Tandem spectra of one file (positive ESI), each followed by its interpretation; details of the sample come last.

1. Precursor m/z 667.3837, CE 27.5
55.055, Intensität 9 "C4H7+"
79.055, Intensität 12 "C6H7+"
91.055, Intensität 55 "C7H7+"
93.070, Intensität 16 "C7H9+"
105.070, Intensität 100 "C8H9+"
107.086, Intensität 36 "C8H11+"
119.086, Intensität 17 "C9H11+"
133.101, Intensität 79 "C10H13+"
135.117, Intensität 24 "C10H15+"
153.055, Intensität 10 "C8H9O3+"
159.117, Intensität 10 "C12H15+"
177.127, Intensität 13 "C12H17O+"
193.086, Intensität 13 "C11H13O3+"
195.138, Intensität 25 "C12H19O2+"
211.096, Intensität 26 "C11H15O4+"
217.158, Intensität 11 "C15H21O+"
235.169, Intensität 28 "C15H23O2+"
343.191, Intensität 14 "C21H27O4+"
431.244, Intensität 26 "C25H35O6+"
527.263, Intensität 11 "C30H39O8+ (C9H16O lost)"
579.331, Intensität 22 "C35H47O7+ (C4H8O2 lost)"
649.374, Intensität 11 "C39H53O8+ (H2O lost)"
-> Tentative composition C39H55O9+.

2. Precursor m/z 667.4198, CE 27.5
81.071, Intensität 18 "C6H9+"
93.070, Intensität 13 "C7H9+"
95.086, Intensität 33 "C7H11+"
105.070, Intensität 14 "C8H9+"
107.086, Intensität 24 "C8H11+"
109.101, Intensität 13 "C8H13+"
117.034, Intensität 21 "C8H5O+"
119.086, Intensität 21 "C9H11+"
121.101, Intensität 21 "C9H13+"
133.101, Intensität 12 "C10H13+"
135.117, Intensität 15 "C10H15+"
145.028, Intensität 49 "C9H5O2+"
147.117, Intensität 14 "C11H15+"
149.133, Intensität 11 "C11H17+"
177.055, Intensität 100 "C10H9O3+"
177.164, Intensität 21 "C13H21+"
189.164, Intensität 23 "C14H21+"
195.065, Intensität 31 "C10H11O4+"
203.180, Intensität 22 "C15H23+"
411.325, Intensität 11 "C28H43O2+"
437.342, Intensität 15 "C30H45O2+"
455.353, Intensität 25 "C30H47O3+"
-> Likely formula C40H58O8 ([M+H]+, ion C40H59O8+).

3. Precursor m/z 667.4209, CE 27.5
81.071, Intensität 17 "C6H9+"
93.070, Intensität 17 "C7H9+"
95.086, Intensität 32 "C7H11+"
105.070, Intensität 16 "C8H9+"
107.086, Intensität 23 "C8H11+"
109.102, Intensität 15 "C8H13+"
117.034, Intensität 17 "C8H5O+"
119.086, Intensität 26 "C9H11+"
121.101, Intensität 25 "C9H13+"
133.101, Intensität 15 "C10H13+"
135.117, Intensität 13 "C10H15+"
145.028, Intensität 46 "C9H5O2+"
147.117, Intensität 13 "C11H15+"
149.133, Intensität 12 "C11H17+"
175.148, Intensität 13 "C13H19+"
177.055, Intensität 100 "C10H9O3+"
177.164, Intensität 22 "C13H21+"
189.164, Intensität 31 "C14H21+"
195.065, Intensität 31 "C10H11O4+"
201.164, Intensität 12 "C15H21+"
203.180, Intensität 26 "C15H23+"
437.342, Intensität 26 "C30H45O2+"
-> Likely formula C40H58O8 ([M+H]+, ion C40H59O8+).

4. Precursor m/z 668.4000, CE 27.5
85.029, Intensität 36
93.070, Intensität 40 "C7H9+"
95.086, Intensität 37 "C7H11+"
105.070, Intensität 32 "C8H9+"
107.086, Intensität 44 "C8H11+"
109.102, Intensität 31 "C8H13+"
119.086, Intensität 53 "C9H11+"
121.101, Intensität 49 "C9H13+"
131.086, Intensität 32 "C10H11+"
133.101, Intensität 48 "C10H13+"
135.117, Intensität 34 "C10H15+"
145.101, Intensität 50 "C11H13+"
147.117, Intensität 32 "C11H15+"
159.117, Intensität 50 "C12H15+"
163.112, Intensität 34
205.159, Intensität 39
209.117, Intensität 30
389.284, Intensität 30
407.295, Intensität 34
435.290, Intensität 85
453.300, Intensität 100
471.310, Intensität 76 "C29H43O5+ (C6H15NO6 lost)"
-> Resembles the [M+NH4]+ spectrum of 3-(Hexopyranosyloxy)-2,6,23-trihydroxyolean-12-en-28-oic acid (CC1(C)CCC2(C(=O)O)CCC3(C)C(=CCC4C5(C)CC(O)C(OC6OC(CO)C(O)C(O)C6O)C(C)(CO)C5C(O)CC43C)C2C1, m/z 684.4317); the precursor differs by -CH4. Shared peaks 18, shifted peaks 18. Likely C35H54O11, observed as [M+NH4]+. Treat the relationship as a lead only.

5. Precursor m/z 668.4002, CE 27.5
81.071, Intensität 56 "C6H9+"
93.070, Intensität 67 "C7H9+"
95.086, Intensität 83 "C7H11+"
105.070, Intensität 83 "C8H9+"
107.086, Intensität 62 "C8H11+"
119.086, Intensität 74 "C9H11+"
121.101, Intensität 64 "C9H13+"
131.086, Intensität 61 "C10H11+"
133.101, Intensität 64 "C10H13+"
145.101, Intensität 76 "C11H13+"
147.117, Intensität 56 "C11H15+"
149.132, Intensität 80 "C11H17+"
159.117, Intensität 67 "C12H15+"
173.133, Intensität 73 "C13H17+"
177.164, Intensität 80 "C13H21+"
183.117, Intensität 56 "C14H15+"
185.133, Intensität 78 "C14H17+"
189.164, Intensität 98 "C14H21+"
207.174, Intensität 73
423.289, Intensität 68
435.290, Intensität 54
453.300, Intensität 100
-> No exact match. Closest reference: 3-(Hexopyranosyloxy)-2,6,23-trihydroxyolean-12-en-28-oic acid, CC1(C)CCC2(C(=O)O)CCC3(C)C(=CCC4C5(C)CC(O)C(OC6OC(CO)C(O)C(O)C6O)C(C)(CO)C5C(O)CC43C)C2C1 ([M+NH4]+ 684.4317), shifted by -16.0313 (-CH4). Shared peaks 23, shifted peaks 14. Likely C35H54O11, observed as [M+NH4]+. The link is tentative.

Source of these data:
Study organism: Callistemon rigidus
Mass spectrometer: Q Exactive
Project: Reference metabolome of Callistemon rigidus, several tissues, redundant spectra removed
